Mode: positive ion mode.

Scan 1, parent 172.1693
57.0701 11 [C4H9+]
58.0630 3
58.0653 19 [C3H8N+]
60.0445 11 [C2H6NO+]
61.8928 3
70.0650 6 [C4H8N+]
72.0442 9 [C3H6NO+]
74.0965 5 [C4H12N+ (loss of C6H10O)]
90.0740 4
100.1120 11 [C6H14N+ (loss of C4H8O)]
101.1071 7
107.9505 5
109.0657 3
116.1067 24 [C6H14NO+ (loss of C4H8)]
125.9607 6
130.1590 20 [C8H20N+ (loss of C2H2O)]
148.9770 10
172.1694 100 [C10H22NO+ (precursor)]
Annotation: Ion C10H22NO+, likely [M+H]+ of C10H21NO; structure open. Estimated probability 0.95. Retention time: 369 s.
Candidates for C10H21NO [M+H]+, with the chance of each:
  N,N-Dibutylacetamide, CCCCN(CCCC)C(C)=O, p=0.39
  N,N-bis(2-methylpropyl)acetamide, CC(=O)N(CC(C)C)CC(C)C, p=0.04
  something else, p=0.57

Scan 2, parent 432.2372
57.0337 2
69.0335 9 [C4H5O+]
79.0541 2
83.0490 3
85.0284 3
93.0698 10 [C7H9+]
105.0698 100 [C8H9+]
111.0441 2
119.0489 2
121.0647 27 [C8H9O+]
129.0547 3
147.0658 3
267.1222 4
387.1792 3
Annotation: Ion formula probably C24H34NO6+. Estimated probability 0.85. Retention time: 361 s.

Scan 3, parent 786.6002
60.0808 6 [C3H10N+]
71.0730 4
86.0964 38 [C5H12N+]
98.9838 4
100.1395 3
124.9998 21 [C2H6O4P+]
127.9209 3
137.9348 4
171.9154 3
184.0732 100 [C5H15NO4P+]
226.0110 3
244.2485 4
296.7856 3
325.1587 5
331.0953 3
417.0645 3
494.5017 4
523.0956 4
786.5941 4 [C44H85NO8P+ (precursor)]
Annotation: Lipid: PC 36:2 (C44H84NO8P, [M+H]+). Sum composition; the individual chains are not resolved. Retention time: 368 s.

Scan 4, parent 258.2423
57.0701 18 [C4H9+]
58.0653 4 [C3H8N+]
62.8893 1
71.0855 10 [C5H11+]
73.0283 56 [C3H5O2+]
75.8826 1
78.0314 2
82.9388 2
153.9076 2
160.1682 2
212.2369 32 [C14H30N+ (loss of CH2O2)]
216.9277 2
258.2425 100 [C15H32NO2+ (precursor)]
Annotation: Ion C15H32NO2+, likely [M+H]+ of C15H31NO2; structure open. Likely class: Carboxylic acids and derivatives. Estimated probability 0.85. Retention time: 368 s.

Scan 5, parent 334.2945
56.0496 3 [C3H6N+]
57.0701 5 [C4H9+]
57.9348 4
58.0653 9 [C3H8N+]
72.0809 3 [C4H10N+]
74.0601 4 [C3H8NO+]
86.0596 3 [C4H8NO+]
88.0757 37 [C4H10NO+]
132.1019 11 [C6H14NO2+]
230.8737 8
242.2472 24 [C15H32NO+ (loss of C3H8O3)]
286.2740 9 [C17H36NO2+ (loss of CH4O2)]
287.8820 6
288.8802 7
334.2944 100 [C18H40NO4+ (precursor)]
Annotation: Composition C18H40NO4+; not identified further. Likely class: Organonitrogen compounds. Estimated probability 0.97. Retention time: 362 s.

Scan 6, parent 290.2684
56.0497 12 [C3H6N+]
57.0700 9 [C4H9+]
58.0653 7 [C3H8N+]
60.0444 2 [C2H6NO+]
68.0493 1
71.0854 4 [C5H11+]
74.0599 10 [C3H8NO+]
85.1010 1
86.0601 2 [C4H8NO+]
88.0756 38 [C4H10NO+]
118.0861 7 [C5H12NO2+]
122.0810 6 [C4H12NO3+]
242.2474 43 [C15H32NO+ (loss of CH4O2)]
272.2576 2 [C16H34NO2+ (loss of H2O)]
290.2685 100 [C16H36NO3+ (precursor)]
Annotation: Composition C16H36NO3+; not identified further. Estimated probability 0.99. Retention time: 361 s.

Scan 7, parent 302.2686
57.0701 10 [C4H9+]
70.0651 9 [C4H8N+]
71.0855 4 [C5H11+]
73.0245 3
73.0283 26 [C3H5O2+]
88.0756 16 [C4H10NO+]
102.0912 5 [C5H12NO+]
116.0702 2 [C5H10NO2+]
162.9858 2
230.2478 11 [C14H32NO+ (loss of C3H4O2)]
256.2627 16 [C16H34NO+ (loss of CH2O2)]
302.2689 100 [C17H36NO3+ (precursor)]
Annotation: Ion C17H36NO3+, likely [M+H]+ of C17H35NO3; structure open. Estimated probability 0.72. Retention time: 368 s.

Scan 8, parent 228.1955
55.0544 39 [C4H7+]
67.0542 56 [C5H7+]
69.0698 23 [C5H9+]
81.0698 56 [C6H9+]
83.0854 36 [C6H11+]
93.0698 12 [C7H9+]
95.0854 100 [C7H11+]
97.1010 24 [C7H13+]
107.0853 8 [C8H11+]
109.1010 51 [C8H13+]
118.9673 33
119.0853 12 [C9H11+]
119.9751 47
133.1010 12 [C10H13+ (loss of C3H13NO2)]
134.9620 8
147.1169 10 [C11H15+ (loss of C2H11NO2)]
151.1480 8 [C11H19+ (loss of C2H7NO2)]
163.9646 26
175.1479 45 [C13H19+ (loss of 2 H2O + NH3)]
193.1584 28 [C13H21O+ (loss of H2O + NH3)]
211.1696 9 [C13H23O2+ (loss of NH3)]
228.1961 16 [C13H26NO2+ (precursor)]
Annotation: Composition C13H26NO2+; not identified further. Estimated probability 0.99. Retention time: 354 s.

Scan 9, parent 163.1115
79.0541 2
107.0491 100 [C7H7O+ (loss of C4H8)]
135.0803 33 [C9H11O+ (loss of C2H4)]
163.1116 17 [C11H15O+ (precursor)]
Annotation: Composition C11H15O+; not identified further. Estimated probability 1.00. Retention time: 347 s.

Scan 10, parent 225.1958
55.0544 9 [C4H7+]
57.0701 2
61.0398 18
79.0540 1
81.0697 1
83.0854 16 [C6H11+ from *C1CCCCC1]
93.0699 2
94.0731 3
100.1120 37 [C6H14N+ from *NC1CCCCC1]
117.9794 1
122.0680 1
143.1178 11 [C7H15N2O+ from *NC(=O)NC1CCCCC1]
161.9698 1
166.0576 1
225.1958 100 [C13H25N2O+ (precursor)]
Annotation: Putatively Dicyclohexylurea (C13H24N2O, [M+H]+): O=C(NC1CCCCC1)NC1CCCCC1. Belongs to Organic acids and derivatives / Organic carbonic acids and derivatives. Retention time: 364 s.

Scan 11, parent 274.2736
57.0702 13 [C4H9+]
70.0651 4 [C4H8N+]
71.0853 5 [C5H11+]
88.0755 5 [C4H10NO+]
108.0703 3
172.1956 3
189.0555 3
212.2371 50 [C14H30N+ (loss of C2H6O2)]
229.2680 3
274.2736 100 [C16H36NO2+ (precursor)]
Annotation: Ion C16H36NO2+, likely [M+H]+ of C16H35NO2; structure open. Estimated probability 0.95. Retention time: 363 s.
Candidates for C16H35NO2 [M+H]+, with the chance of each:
  2-[2-(dodecylamino)ethoxy]ethanol, CCCCCCCCCCCCNCCOCCO, p=0.08
  Lauryldiethanolamine, CCCCCCCCCCCCN(CCO)CCO, p=0.05
  something else, p=0.87

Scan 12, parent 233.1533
54.0013 6
95.0850 6 [C7H11+]
107.0855 10 [C8H11+]
135.1164 14 [C10H15+ (loss of C5H6O2)]
145.1016 7 [C11H13+ (loss of C4H8O2)]
163.1118 17 [C11H15O+ (loss of C4H6O)]
224.7746 6
233.1534 100 [C15H21O2+ (precursor)]
Annotation: Composition C15H21O2+; not identified further. Estimated probability 0.99. Retention time: 364 s.

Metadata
Organism: Mus musculus
Acquired on: Q Exactive
Preparation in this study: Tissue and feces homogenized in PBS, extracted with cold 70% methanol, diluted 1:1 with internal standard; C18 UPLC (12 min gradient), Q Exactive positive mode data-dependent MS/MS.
Material: feces
Extract: 70% methanol
Genotype: wild type
Project: BAAT knockout mouse metabolome
